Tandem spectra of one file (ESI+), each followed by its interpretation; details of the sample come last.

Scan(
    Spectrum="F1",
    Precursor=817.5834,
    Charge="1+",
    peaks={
    81.070: 4,
    95.086: 4,
    105.070: 4,
    107.086: (5, "C8H11+"),
    119.086: (5, "C9H11+"),
    131.086: 3,
    133.102: (6, "C10H13+"),
    145.102: (8, "C11H13+"),
    147.117: (5, "C11H15+"),
    157.102: 3,
    159.117: (7, "C12H15+"),
    171.117: 4,
    183.117: 3,
    185.133: (6, "C14H17+"),
    199.148: (7, "C15H19+"),
    211.148: 3,
    213.164: (8, "C16H21+"),
    227.180: (5, "C17H23+"),
    239.180: (5, "C18H23+"),
    254.204: 6,
    337.253: (4, "C24H33O+"),
    355.264: (100, "C24H35O2+"),
    356.267: 25,
    357.271: 4,
    373.275: (88, "C24H37O3+"),
    374.278: 23,
    375.281: 3,
    391.286: 3
}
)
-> Composition C48H81O10+; not identified further. Class: Steroids and steroid derivatives. Estimated probability 1.00. Eluted at 13.0 min.
Possible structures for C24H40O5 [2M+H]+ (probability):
- cholic acid, CC(CCC(=O)O)C1CCC2C3C(O)CC4CC(O)CCC4(C)C3CC(O)C12C, p=30%
- other, p=70%

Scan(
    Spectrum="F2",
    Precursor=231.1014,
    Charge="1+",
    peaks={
    115.054: (9, "C9H7+"),
    128.062: 2,
    141.070: (10, "C11H9+"),
    142.077: 6,
    152.062: 8,
    153.069: (9, "C12H9+"),
    154.077: 4,
    158.072: 2,
    169.065: (6, "C12H9O+"),
    170.073: (11, "C12H10O+•"),
    185.096: (100, "C13H13O+"),
    186.099: 14
}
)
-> C14H15O3+; most likely C14H14O3 as [M+H]+. No structure assigned. Estimated probability 1.00. Eluted at 12.3 min.

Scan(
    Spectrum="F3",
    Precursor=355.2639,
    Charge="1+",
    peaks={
    79.054: (8, "C6H7+"),
    81.070: (8, "C6H9+"),
    91.054: (12, "C7H7+"),
    93.070: (9, "C7H9+"),
    95.086: (8, "C7H11+"),
    105.070: (17, "C8H9+"),
    107.086: (10, "C8H11+"),
    117.070: (6, "C9H9+"),
    119.086: (13, "C9H11+"),
    131.086: (8, "C10H11+"),
    133.101: (8, "C10H13+"),
    143.086: (7, "C11H11+"),
    145.101: (12, "C11H13+"),
    147.117: (7, "C11H15+"),
    159.117: (8, "C12H15+"),
    183.117: (5, "C14H15+"),
    185.133: (6, "C14H17+"),
    199.148: (9, "C15H19+"),
    211.149: (7, "C16H19+"),
    213.164: (13, "C16H21+"),
    227.143: (7, "C16H19O+"),
    227.180: (7, "C17H23+"),
    239.180: (8, "C18H23+"),
    245.154: (15, "C16H21O2+"),
    247.170: (7, "C16H23O2+"),
    259.170: (6, "C17H23O2+"),
    261.185: (6, "C17H25O2+"),
    355.264: (100, "C24H35O2+ precursor")
}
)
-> Composition C24H35O2+; not identified further. Class: Steroids and steroid derivatives. Possibly formed in the source. Estimated probability 1.00. May be an in-source fragment of F1. Eluted at 13.0 min.

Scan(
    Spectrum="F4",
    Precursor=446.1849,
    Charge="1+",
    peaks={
    77.038: (9, "C6H5+"),
    93.045: (29, "C5H5N2+"),
    100.112: (21, "C6H14N+"),
    103.054: (28, "C8H7+"),
    104.060: 4,
    111.055: (11, "C5H7N2O+"),
    120.056: (6, "C6H6N3+"),
    121.040: (4, "C6H5N2O+"),
    131.060: (15, "C8H7N2+"),
    150.066: (5, "C7H8N3O+"),
    167.016: (29, "C8H7O2S+"),
    183.090: 4,
    256.107: 5,
    286.064: (34, "C14H12N3O2S+"),
    287.067: 7,
    304.075: (44, "C14H14N3O3S+"),
    305.077: 8,
    321.102: (100, "C14H17N4O3S+"),
    322.106: 16,
    323.098: 5,
    347.081: (24, "C15H15N4O4S+")
}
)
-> C21H28N5O4S+; most likely C21H27N5O4S as [M+H]+. No structure assigned. Class: Benzene and substituted derivatives. Estimated probability 0.99. Eluted at 12.2 min.

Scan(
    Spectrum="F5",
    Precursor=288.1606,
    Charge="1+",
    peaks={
    77.039: (8, "C6H5+"),
    79.054: 4,
    83.049: (6, "C5H7O+"),
    91.054: (7, "C7H7+"),
    105.034: (6, "C7H5O+"),
    107.086: (30, "C8H11+"),
    118.065: (7, "C8H8N+"),
    125.096: (52, "C8H13O+"),
    126.100: 4,
    146.060: (100, "C9H8NO+"),
    147.064: 9,
    148.040: (11, "C8H6NO2+"),
    164.071: (41, "C9H10NO2+"),
    188.071: (34, "C11H10NO2+"),
    189.074: 4,
    196.076: 4,
    206.082: (21, "C11H12NO3+"),
    214.086: (5, "C13H12NO2+"),
    270.149: (6, "C17H20NO2+")
}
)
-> C17H22NO3+; most likely C17H21NO3 as [M+H]+. No structure assigned. Estimated probability 0.90. Eluted at 12.8 min.

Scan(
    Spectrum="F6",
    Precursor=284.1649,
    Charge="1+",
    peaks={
    65.039: 4,
    77.039: (7, "C6H5+"),
    79.054: (9, "C6H7+"),
    91.055: (21, "C7H7+"),
    105.070: (20, "C8H9+"),
    107.086: (10, "C8H11+"),
    117.071: 3,
    119.086: (24, "C9H11+"),
    132.044: (5, "C8H6NO+"),
    147.117: (100, "C11H15+"),
    148.120: 11,
    160.076: (10, "C10H10NO+"),
    167.073: 5,
    180.081: (8, "C13H10N+"),
    196.076: (6, "C13H10NO+"),
    196.112: (5, "C14H14N+"),
    208.076: 3,
    208.113: (6, "C15H14N+"),
    209.084: 3,
    210.092: (13, "C14H12NO+"),
    211.097: 3,
    222.128: 3,
    224.107: (15, "C15H14NO+"),
    224.143: 3,
    238.160: (4, "C17H20N+"),
    266.155: (21, "C18H20NO+"),
    267.158: 5,
    284.165: (25, "C18H22NO2+ precursor")
}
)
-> C18H22NO2+; most likely C18H21NO2 as [M+H]+. No structure assigned. Estimated probability 0.77. Eluted at 13.6 min.

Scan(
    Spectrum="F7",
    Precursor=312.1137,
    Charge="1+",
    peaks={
    140.050: (52, "C10H6N+"),
    141.053: 4,
    167.061: (100, "C11H7N2+"),
    168.064: 17,
    185.071: (38, "C11H9N2O+"),
    186.074: 4,
    195.056: (39, "C12H7N2O+"),
    196.058: 3,
    213.066: 27,
    312.114: (52, "C20H14N3O+ precursor")
}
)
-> C20H14N3O+; most likely C20H13N3O as [M+H]+. No structure assigned. Estimated probability 0.98. Eluted at 14.0 min.
Possible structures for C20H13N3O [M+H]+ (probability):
- (1H-Indol-3-yl)(9H-pyrido[3,4-b]indol-1-yl)methanone, O=C(c1c[nH]c2ccccc12)c1nccc2c1[nH]c1ccccc12, p=50%
- Marinoquinoline F, O=C(c1c[nH]c2ccccc12)c1nc2ccccc2c2cc[nH]c12, p=12%
- other, p=38%

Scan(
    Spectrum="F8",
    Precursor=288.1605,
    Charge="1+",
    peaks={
    77.038: (5, "C6H5+"),
    83.050: (7, "C5H7O+"),
    91.054: (8, "C7H7+"),
    107.086: (24, "C8H11+"),
    118.065: (5, "C8H8N+"),
    125.096: (54, "C8H13O+"),
    126.100: 6,
    146.060: (100, "C9H8NO+"),
    147.063: 8,
    148.039: (7, "C8H6NO2+"),
    164.071: (38, "C9H10NO2+"),
    188.071: (28, "C11H10NO2+"),
    206.081: (19, "C11H12NO3+"),
    214.086: (5, "C13H12NO2+"),
    270.149: (9, "C17H20NO2+")
}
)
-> C17H22NO3+; most likely C17H21NO3 as [M+H]+. No structure assigned. Estimated probability 0.90. Eluted at 12.8 min.

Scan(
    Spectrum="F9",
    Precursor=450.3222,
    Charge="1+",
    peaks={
    67.054: (8, "C5H7+"),
    76.039: (20, "C2H6NO2+"),
    81.070: (12, "C6H9+"),
    91.054: (10, "C7H7+"),
    93.070: (8, "C7H9+"),
    95.086: (9, "C7H11+"),
    105.070: (14, "C8H9+"),
    107.086: (11, "C8H11+"),
    109.101: (7, "C8H13+"),
    119.086: (13, "C9H11+"),
    133.101: (9, "C10H13+"),
    145.102: (10, "C11H13+"),
    158.081: (11, "C7H12NO3+"),
    159.117: (9, "C12H15+"),
    175.149: (8, "C13H19+"),
    201.164: (13, "C15H21+"),
    321.259: (13, "C24H33+"),
    337.253: 20,
    338.257: 9,
    339.269: (31, "C24H35O+"),
    340.272: 8,
    355.263: 13,
    412.285: 23,
    413.290: 13,
    414.302: (100, "C26H40NO3+"),
    415.305: 27,
    430.296: 14,
    431.302: 8
}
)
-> Level 3: C26H43NO5 | [M+H]+ | Glycoursodeoxycholic acid or isomer | C12C(O)CC3CC(O)CCC3(C)C1CCC1(C)C(C(C)CCC(=O)NCC(=O)O)CCC21 Ambiguous: glycodeoxycholic acid (CC(CCC(=O)NCC(=O)O)C1CCC2C3CCC4CC(O)CCC4(C)C3CC(O)C12C) fits too. Compound class: Lipids and lipid-like molecules > Steroids and steroid derivatives. Eluted at 13.3 min.

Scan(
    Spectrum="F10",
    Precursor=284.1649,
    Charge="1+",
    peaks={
    65.038: 3,
    77.038: (7, "C6H5+"),
    79.054: (10, "C6H7+"),
    91.054: (25, "C7H7+"),
    105.070: (23, "C8H9+"),
    107.086: (16, "C8H11+"),
    117.070: (5, "C9H9+"),
    119.086: (22, "C9H11+"),
    132.045: (5, "C8H6NO+"),
    147.117: (100, "C11H15+"),
    148.120: 13,
    160.076: (10, "C10H10NO+"),
    167.073: 5,
    168.080: 3,
    180.081: (9, "C13H10N+"),
    194.097: 4,
    196.076: (7, "C13H10NO+"),
    196.113: (7, "C14H14N+"),
    208.076: 4,
    208.112: (6, "C15H14N+"),
    210.092: (18, "C14H12NO+"),
    211.097: 5,
    224.107: (16, "C15H14NO+"),
    228.103: 3,
    238.159: (7, "C17H20N+"),
    266.154: (23, "C18H20NO+"),
    267.158: 4,
    284.165: (29, "C18H22NO2+ precursor")
}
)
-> C18H22NO2+; most likely C18H21NO2 as [M+H]+. No structure assigned. Estimated probability 0.77. Eluted at 13.6 min.

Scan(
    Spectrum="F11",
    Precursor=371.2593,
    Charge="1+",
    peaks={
    79.055: (4, "C6H7+"),
    81.070: (5, "C6H9+"),
    91.055: (5, "C7H7+"),
    93.071: (5, "C7H9+"),
    95.086: (4, "C7H11+"),
    105.070: (8, "C8H9+"),
    107.086: (4, "C8H11+"),
    119.086: (6, "C9H11+"),
    131.086: (5, "C10H11+"),
    143.086: (5, "C11H11+"),
    145.102: (8, "C11H13+"),
    157.102: (6, "C12H13+"),
    159.117: (6, "C12H15+"),
    181.102: (4, "C14H13+"),
    183.118: (4, "C14H15+"),
    185.133: (4, "C14H17+"),
    197.133: (5, "C15H17+"),
    211.148: (5, "C16H19+"),
    229.160: (5, "C16H21O+"),
    237.165: (5, "C18H21+"),
    243.176: (4, "C17H23O+"),
    245.154: (5, "C16H21O2+"),
    259.170: (6, "C17H23O2+"),
    265.197: (5, "C20H25+"),
    335.238: (13, "C24H31O+"),
    353.249: (34, "C24H33O2+"),
    354.252: 11,
    371.260: (100, "C24H35O3+ precursor")
}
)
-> Composition C24H35O3+; not identified further. Class: Steroids and steroid derivatives. Estimated probability 1.00. Eluted at 12.9 min.

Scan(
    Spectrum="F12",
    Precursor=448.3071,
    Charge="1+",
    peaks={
    76.039: (26, "C2H6NO2+"),
    81.070: (13, "C6H9+"),
    91.055: (12, "C7H7+"),
    93.070: (14, "C7H9+"),
    95.086: (15, "C7H11+"),
    105.070: (16, "C8H9+"),
    107.086: (14, "C8H11+"),
    119.086: (20, "C9H11+"),
    133.102: (15, "C10H13+"),
    143.086: (11, "C11H11+"),
    145.102: (16, "C11H13+"),
    157.102: (16, "C12H13+"),
    158.082: (12, "C7H12NO3+"),
    159.117: (16, "C12H15+"),
    171.118: (11, "C13H15+"),
    183.117: (13, "C14H15+"),
    201.164: (12, "C15H21+"),
    213.164: (16, "C16H21+"),
    319.243: (24, "C24H31+"),
    337.253: (100, "C24H33O+"),
    338.256: 24,
    355.264: (70, "C24H35O2+"),
    356.267: 21,
    412.286: (90, "C26H38NO3+"),
    413.289: 29,
    414.302: 34,
    430.296: (98, "C26H40NO4+"),
    431.300: 28
}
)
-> Composition C26H42NO5+; not identified further. Class: Steroids and steroid derivatives. Estimated probability 1.00. Eluted at 13.3 min.

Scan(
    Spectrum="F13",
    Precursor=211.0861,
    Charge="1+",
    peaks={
    115.054: (16, "C9H7+"),
    116.057: 2,
    139.055: (2, "C11H7+"),
    140.049: (7, "C10H6N+"),
    141.054: 3,
    142.065: (3, "C10H8N+"),
    167.060: (6, "C11H7N2+"),
    168.068: (6, "C11H8N2+•"),
    169.076: (17, "C11H9N2+"),
    170.079: 4,
    192.068: (5, "C13H8N2+•"),
    193.075: (11, "C13H9N2+"),
    194.080: 2,
    211.087: (100, "C13H11N2O+ precursor")
}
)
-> C13H11N2O+; most likely C13H10N2O as [M+H]+. No structure assigned. Estimated probability 0.89. Eluted at 12.1 min.

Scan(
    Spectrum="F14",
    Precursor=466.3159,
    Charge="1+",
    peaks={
    76.039: (9, "C2H6NO2+"),
    81.070: (7, "C6H9+"),
    91.054: 5,
    93.070: (7, "C7H9+"),
    105.070: (9, "C8H9+"),
    119.085: (7, "C9H11+"),
    143.085: (6, "C11H11+"),
    145.102: (8, "C11H13+"),
    157.101: (7, "C12H13+"),
    158.081: (7, "C7H12NO3+ from *C(C)CCC(=O)NCC(=O)O"),
    159.116: (7, "C12H15+"),
    171.117: (7, "C13H15+"),
    183.117: (7, "C14H15+"),
    185.132: (6, "C14H17+"),
    199.149: (7, "C15H19+"),
    209.132: (15, "C16H17+"),
    211.148: (5, "C16H19+"),
    213.164: (12, "C16H21+"),
    227.143: (12, "C16H19O+"),
    227.178: (6, "C17H23+"),
    319.241: (21, "C24H31+"),
    320.246: 6,
    337.253: (60, "C24H33O+"),
    338.256: 16,
    412.284: (100, "C26H38NO3+"),
    413.287: 28,
    430.294: (14, "C26H40NO4+"),
    431.296: 5
}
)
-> [M+H]+ of glycocholic acid (C26H43NO6); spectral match. CC(CCC(=O)NCC(=O)O)C1CCC2C3C(O)CC4CC(O)CCC4(C)C3CC(O)C12C. Class: Lipids and lipid-like molecules / Steroids and steroid derivatives. Eluted at 12.0 min.

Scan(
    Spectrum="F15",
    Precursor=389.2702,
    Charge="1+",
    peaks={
    79.054: (11, "C6H7+"),
    91.055: (14, "C7H7+"),
    93.070: (8, "C7H9+"),
    95.086: (6, "C7H11+"),
    105.071: (13, "C8H9+"),
    119.086: (9, "C9H11+"),
    131.086: (12, "C10H11+"),
    143.086: (14, "C11H11+"),
    145.102: (12, "C11H13+"),
    157.102: (11, "C12H13+"),
    159.118: (10, "C12H15+"),
    183.117: (6, "C14H15+"),
    185.132: (6, "C14H17+"),
    197.134: (9, "C15H17+"),
    211.149: (12, "C16H19+"),
    229.160: (9, "C16H21O+"),
    237.165: 11,
    259.171: (9, "C17H23O2+"),
    265.196: 6,
    283.206: (6, "C20H27O+"),
    301.217: (6, "C20H29O2+"),
    317.226: (7, "C24H29+"),
    335.238: (31, "C24H31O+"),
    336.241: 6,
    353.248: (70, "C24H33O2+"),
    354.252: 18,
    371.260: (100, "C24H35O3+"),
    372.263: 28
}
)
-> Composition C24H37O4+; not identified further. Class: Steroids and steroid derivatives. Estimated probability 1.00. Eluted at 12.9 min.

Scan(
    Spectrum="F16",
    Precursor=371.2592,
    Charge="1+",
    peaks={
    79.054: 4,
    91.054: 7,
    93.070: (5, "C7H9+"),
    105.070: (7, "C8H9+"),
    119.085: (5, "C9H11+"),
    131.086: (5, "C10H11+"),
    143.086: (5, "C11H11+"),
    145.101: (5, "C11H13+"),
    157.102: (5, "C12H13+"),
    159.117: (3, "C12H15+"),
    169.102: (4, "C13H13+"),
    171.117: (4, "C13H15+"),
    181.102: (4, "C14H13+"),
    183.117: (5, "C14H15+"),
    185.134: (4, "C14H17+"),
    197.133: (4, "C15H17+"),
    211.148: (6, "C16H19+"),
    229.158: (4, "C16H21O+"),
    237.164: 6,
    245.153: (4, "C16H21O2+"),
    259.170: (5, "C17H23O2+"),
    265.195: 7,
    301.218: 4,
    335.238: (10, "C24H31O+"),
    336.242: 4,
    353.248: (36, "C24H33O2+"),
    354.252: 9,
    371.259: (100, "C24H35O3+ precursor")
}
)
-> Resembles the [M+H-2H2O]+ spectrum of 3a,4b,7a-trihydroxy-5b-cholanoic acid (CC(CCC(=O)O)C1CCC2C3C(O)CC4C(O)C(O)CCC4(C)C3CCC12C, m/z 373.2737); the precursor differs by -H2. Ion formula C24H35O3+. The formula is firmer than the structure. May be an in-source fragment of F15. Eluted at 12.8 min.

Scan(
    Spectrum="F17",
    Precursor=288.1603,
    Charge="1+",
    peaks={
    77.039: (11, "C6H5+"),
    83.049: (5, "C5H7O+"),
    91.055: (9, "C7H7+"),
    105.035: (5, "C7H5O+"),
    107.086: (22, "C8H11+"),
    118.065: (8, "C8H8N+"),
    125.096: (67, "C8H13O+"),
    126.100: 6,
    133.102: 4,
    146.060: (100, "C9H8NO+"),
    147.063: 10,
    148.039: (6, "C8H6NO2+"),
    164.071: (34, "C9H10NO2+"),
    188.071: (33, "C11H10NO2+"),
    189.075: 3,
    206.082: (22, "C11H12NO3+"),
    270.150: (8, "C17H20NO2+"),
    288.160: (5, "C17H22NO3+ precursor")
}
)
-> C17H22NO3+; most likely C17H21NO3 as [M+H]+. No structure assigned. Estimated probability 0.90. Eluted at 12.8 min.

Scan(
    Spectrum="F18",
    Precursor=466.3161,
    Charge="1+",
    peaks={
    76.039: (9, "C2H6NO2+"),
    91.054: 5,
    93.070: (6, "C7H9+"),
    95.085: (5, "C7H11+"),
    105.070: (7, "C8H9+"),
    107.085: (5, "C8H11+"),
    119.085: (8, "C9H11+"),
    131.085: (6, "C10H11+"),
    133.101: (5, "C10H13+"),
    143.085: (6, "C11H11+"),
    145.101: (7, "C11H13+"),
    157.101: (8, "C12H13+"),
    158.081: (9, "C7H12NO3+ from *C(C)CCC(=O)NCC(=O)O"),
    159.117: (6, "C12H15+"),
    171.116: (6, "C13H15+"),
    183.116: (8, "C14H15+"),
    185.132: (6, "C14H17+"),
    199.148: (7, "C15H19+"),
    209.132: (15, "C16H17+"),
    213.164: (9, "C16H21+"),
    227.143: (12, "C16H19O+"),
    227.179: (6, "C17H23+"),
    319.242: (22, "C24H31+"),
    337.252: (60, "C24H33O+"),
    338.256: 16,
    412.284: (100, "C26H38NO3+"),
    413.288: 30,
    430.294: (12, "C26H40NO4+")
}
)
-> C26H43NO6, seen as [M+H]+. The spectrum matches glycocholic acid, OC1CC2C(C(O)CC3CC(O)CCC32C)C2CCC(C(C)CCC(=O)NCC(=O)O)C12C (MSI level 2). (Lipids and lipid-like molecules / Steroids and steroid derivatives). Eluted at 12.0 min.

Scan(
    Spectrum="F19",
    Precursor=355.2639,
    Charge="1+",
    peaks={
    79.054: (8, "C6H7+"),
    81.070: (10, "C6H9+"),
    91.054: (15, "C7H7+"),
    93.070: (9, "C7H9+"),
    95.086: (7, "C7H11+"),
    105.070: (22, "C8H9+"),
    107.086: (11, "C8H11+"),
    119.086: (15, "C9H11+"),
    129.070: (6, "C10H9+"),
    131.086: (9, "C10H11+"),
    133.101: (8, "C10H13+"),
    143.086: (7, "C11H11+"),
    145.101: (13, "C11H13+"),
    147.117: (9, "C11H15+"),
    157.102: (6, "C12H13+"),
    159.117: (12, "C12H15+"),
    199.148: (12, "C15H19+"),
    211.149: (7, "C16H19+"),
    213.164: (14, "C16H21+"),
    227.143: (8, "C16H19O+"),
    227.181: (9, "C17H23+"),
    239.180: (10, "C18H23+"),
    241.196: (6, "C18H25+"),
    245.155: (16, "C16H21O2+"),
    247.171: (9, "C16H23O2+"),
    259.171: (8, "C17H23O2+"),
    261.186: (9, "C17H25O2+"),
    355.264: (100, "C24H35O2+ precursor")
}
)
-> Composition C24H35O2+; not identified further. Class: Steroids and steroid derivatives. Possibly formed in the source. Estimated probability 1.00. Eluted at 13.1 min.

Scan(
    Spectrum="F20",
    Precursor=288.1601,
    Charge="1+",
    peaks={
    77.039: (6, "C6H5+"),
    83.050: (5, "C5H7O+"),
    104.050: (5, "C7H6N+"),
    107.086: (22, "C8H11+"),
    120.044: (7, "C7H6NO+"),
    125.096: (97, "C8H13O+"),
    126.100: 11,
    144.082: (6, "C10H10N+"),
    146.060: (46, "C9H8NO+"),
    147.063: 5,
    164.071: (5, "C9H10NO2+"),
    172.076: (18, "C11H10NO+"),
    174.055: (5, "C10H8NO2+"),
    190.087: (7, "C11H12NO2+"),
    196.076: 9,
    212.107: (12, "C14H14NO+"),
    214.087: (52, "C13H12NO2+"),
    215.090: 5,
    230.118: (22, "C14H16NO2+"),
    231.124: 5,
    232.097: (74, "C13H14NO3+"),
    233.101: 11,
    270.150: (6, "C17H20NO2+"),
    288.160: (100, "C17H22NO3+ precursor")
}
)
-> C17H22NO3+; most likely C17H21NO3 as [M+H]+. No structure assigned. Estimated probability 0.81. Eluted at 13.2 min.

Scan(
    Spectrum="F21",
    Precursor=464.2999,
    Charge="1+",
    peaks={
    76.039: (11, "C2H6NO2+"),
    95.085: (6, "C7H11+"),
    105.070: (6, "C8H9+"),
    143.085: (6, "C11H11+"),
    145.101: (6, "C11H13+"),
    157.101: (12, "C12H13+"),
    158.081: (9, "C7H12NO3+"),
    169.101: (9, "C13H13+"),
    179.085: (6, "C14H11+"),
    181.101: (8, "C14H13+"),
    183.117: (10, "C14H15+"),
    185.132: (6, "C14H17+"),
    199.147: (5, "C15H19+"),
    209.133: (19, "C16H17+"),
    227.144: (18, "C16H19O+"),
    228.146: 5,
    235.148: (8, "C18H19+"),
    253.158: (19, "C18H21O+"),
    317.226: (21, "C24H29+"),
    318.229: 7,
    328.190: 7,
    335.237: (100, "C24H31O+"),
    336.240: 23,
    353.247: (17, "C24H33O2+"),
    410.269: (29, "C26H36NO3+"),
    411.273: 8,
    428.279: (35, "C26H38NO4+"),
    429.283: 9
}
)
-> C26H42NO6+; most likely C26H41NO6 as [M+H]+. No structure assigned. Class: Steroids and steroid derivatives. Estimated probability 0.89. Eluted at 11.9 min.
Possible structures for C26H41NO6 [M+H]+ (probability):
- 7-oxo-glycodeoxycholate, CC(CCC(=O)NCC(=O)O)C1CCC2C3C(=O)CC4CC(O)CCC4(C)C3CC(O)C12C, p=51%
- other, p=49%

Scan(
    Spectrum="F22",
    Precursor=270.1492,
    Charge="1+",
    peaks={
    65.039: (13, "C5H5+"),
    77.038: (26, "C6H5+"),
    79.054: (36, "C6H7+"),
    91.055: (68, "C7H7+"),
    105.070: (30, "C8H9+"),
    107.086: (80, "C8H11+"),
    108.089: 9,
    120.045: (9, "C7H6NO+"),
    132.045: (25, "C8H6NO+"),
    133.102: (48, "C10H13+"),
    146.061: (32, "C9H8NO+"),
    148.040: (8, "C8H6NO2+"),
    158.060: (52, "C10H8NO+"),
    160.077: (11, "C10H10NO+"),
    167.073: (16, "C12H9N+•"),
    172.076: (32, "C11H10NO+"),
    193.089: (8, "C14H11N+•"),
    194.097: (10, "C14H12N+"),
    196.076: (53, "C13H10NO+"),
    197.082: 11,
    208.112: (9, "C15H14N+"),
    210.092: (42, "C14H12NO+"),
    211.096: 8,
    214.087: (34, "C13H12NO2+"),
    234.128: (9, "C17H16N+"),
    252.139: (50, "C17H18NO+"),
    253.142: 10,
    270.150: (100, "C17H20NO2+ precursor")
}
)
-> Composition C17H20NO2+; not identified further. Estimated probability 0.99. Eluted at 12.9 min.

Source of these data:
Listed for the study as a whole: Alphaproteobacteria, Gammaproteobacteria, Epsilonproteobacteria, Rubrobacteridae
Mass spectrometer: maXis
Study design: Sixty difficult-to-grow marine and terrestrial bacterial strains from four phyla were cultivated and their intracellular metabolomes profiled by LC-MS/MS. The aim was to compare metabolic potential across strains and phyla and pre-select promising producers of novel natural products. The design has one extract per strain and no treatment groups.
Sample: extract: acetone extract of biomass; method: C18 reversed phase, positive ESI, maXis QToF; material: bacterial cells
Study: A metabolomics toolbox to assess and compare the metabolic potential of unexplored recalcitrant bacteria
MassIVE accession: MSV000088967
